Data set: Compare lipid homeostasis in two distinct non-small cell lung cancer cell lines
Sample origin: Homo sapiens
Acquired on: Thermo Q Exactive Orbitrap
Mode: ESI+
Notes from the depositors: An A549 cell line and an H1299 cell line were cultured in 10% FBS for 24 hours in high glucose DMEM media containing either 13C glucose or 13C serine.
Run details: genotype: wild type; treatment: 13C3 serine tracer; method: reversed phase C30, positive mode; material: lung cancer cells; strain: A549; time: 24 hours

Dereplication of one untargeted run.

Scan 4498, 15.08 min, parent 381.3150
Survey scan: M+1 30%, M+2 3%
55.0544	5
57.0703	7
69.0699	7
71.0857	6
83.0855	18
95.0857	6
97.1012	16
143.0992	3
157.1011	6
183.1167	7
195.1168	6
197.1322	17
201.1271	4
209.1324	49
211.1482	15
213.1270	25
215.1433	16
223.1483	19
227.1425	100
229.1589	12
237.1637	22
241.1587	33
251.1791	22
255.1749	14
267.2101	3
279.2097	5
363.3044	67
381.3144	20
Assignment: Ion formula C27H41O+; adduct and structure open. Estimated probability 0.99.
Assigned peaks: 55.0544 = C4H7+; 57.0703 = C4H9+; 69.0699 = C5H9+; 71.0857 = C5H11+; 83.0855 = C6H11+; 95.0857 = C7H11+; 97.1012 = C7H13+; 157.1011 = C12H13+; 183.1167 = C14H15+ loss of C13H26O; 195.1168 = C15H15+ loss of C12H26O; 197.1322 = C15H17+ loss of C12H24O; 201.1271 = C14H17O+ loss of C13H24; 209.1324 = C16H17+ loss of C11H24O; 211.1482 = C16H19+ loss of C11H22O; 213.1270 = C15H17O+ loss of C12H24; 215.1433 = C15H19O+ loss of C12H22; 223.1483 = C17H19+ loss of C10H22O; 227.1425 = C16H19O+ loss of C11H22; 229.1589 = C16H21O+ loss of C11H20; 237.1637 = C18H21+ loss of C9H20O; 241.1587 = C17H21O+ loss of C10H20; 251.1791 = C19H23+ loss of C8H18O; 255.1749 = C18H23O+ loss of C9H18; 279.2097 = C21H27+ loss of C6H14O; 363.3044 = C27H39+ loss of H2O; 381.3144 = C27H41O+ precursor

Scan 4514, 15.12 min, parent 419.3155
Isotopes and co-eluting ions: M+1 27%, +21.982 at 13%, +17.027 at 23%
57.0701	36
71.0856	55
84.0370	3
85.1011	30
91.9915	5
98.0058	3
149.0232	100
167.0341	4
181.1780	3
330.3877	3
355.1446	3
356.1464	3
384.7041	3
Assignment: C26H43O4+ fits the precursor and fragments; [M+H]+ of C26H42O4. Structure not assigned.
Assigned peaks: 57.0701 = C4H9+; 71.0856 = C5H11+; 85.1011 = C6H13+; 149.0232 = C8H5O3+

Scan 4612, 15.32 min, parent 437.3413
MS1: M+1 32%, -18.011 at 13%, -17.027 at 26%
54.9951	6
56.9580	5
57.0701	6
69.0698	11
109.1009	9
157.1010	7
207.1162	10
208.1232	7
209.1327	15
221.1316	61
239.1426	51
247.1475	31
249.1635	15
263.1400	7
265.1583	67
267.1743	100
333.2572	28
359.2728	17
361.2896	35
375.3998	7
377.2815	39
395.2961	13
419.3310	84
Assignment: Ion formula probably C30H45O2+. Estimated probability 0.59.
Assigned peaks: 57.0701 = C4H9+; 69.0698 = C5H9+; 109.1009 = C8H13+; 157.1010 = C12H13+; 207.1162 = C16H15+; 209.1327 = C16H17+; 221.1316 = C17H17+; 239.1426 = C17H19O+ loss of C13H26O; 249.1635 = C19H21+ loss of C11H24O2; 265.1583 = C19H21O+ loss of C11H24O; 267.1743 = C19H23O+ loss of C11H22O; 333.2572 = C25H33+ loss of C5H12O2; 359.2728 = C27H35+ loss of C3H10O2; 361.2896 = C27H37+ loss of C3H8O2; 419.3310 = C30H43O+ loss of H2O

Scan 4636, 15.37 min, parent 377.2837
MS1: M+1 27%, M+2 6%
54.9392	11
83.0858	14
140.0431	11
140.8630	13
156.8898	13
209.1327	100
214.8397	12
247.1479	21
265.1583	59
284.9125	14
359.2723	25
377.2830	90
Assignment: Ion formula C27H37O+; adduct and structure open. Class: Steroids and steroid derivatives. Estimated probability 1.00.
Assigned peaks: 83.0858 = C6H11+; 209.1327 = C16H17+ loss of C11H20O; 247.1479 = C19H19+ loss of C8H18O; 265.1583 = C19H21O+ loss of C8H16; 359.2723 = C27H35+ loss of H2O; 377.2830 = C27H37O+ precursor

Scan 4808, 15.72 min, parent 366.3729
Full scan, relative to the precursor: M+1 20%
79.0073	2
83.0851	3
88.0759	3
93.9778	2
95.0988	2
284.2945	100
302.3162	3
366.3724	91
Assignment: Ion formula C24H48NO+; adduct and structure open. Estimated probability 0.98.
Assigned peaks: 284.2945 = C18H38NO+ loss of C6H10; 366.3724 = C24H48NO+ precursor

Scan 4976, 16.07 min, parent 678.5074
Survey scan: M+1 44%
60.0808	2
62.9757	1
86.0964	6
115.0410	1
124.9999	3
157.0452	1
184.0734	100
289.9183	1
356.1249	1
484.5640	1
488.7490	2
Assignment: Lipid: PC 28:0 (C36H72NO8P, [M+H]+).
Assigned peaks: 86.0964 = C5H12N+; 184.0734 = C5H15NO4P+

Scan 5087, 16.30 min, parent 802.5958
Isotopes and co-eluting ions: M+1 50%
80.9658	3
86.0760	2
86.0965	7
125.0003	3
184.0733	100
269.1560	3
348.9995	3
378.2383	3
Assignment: Lipid PC 36:2;O (C44H84NO9P, [M+H]+); chains and positions are not fixed. Estimated probability 0.92.
Assigned peaks: 86.0965 = C5H12N+; 184.0733 = C5H15NO4P+

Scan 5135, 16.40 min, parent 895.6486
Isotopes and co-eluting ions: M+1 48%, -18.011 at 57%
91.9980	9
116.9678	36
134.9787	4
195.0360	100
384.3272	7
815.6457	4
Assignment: Unknown.
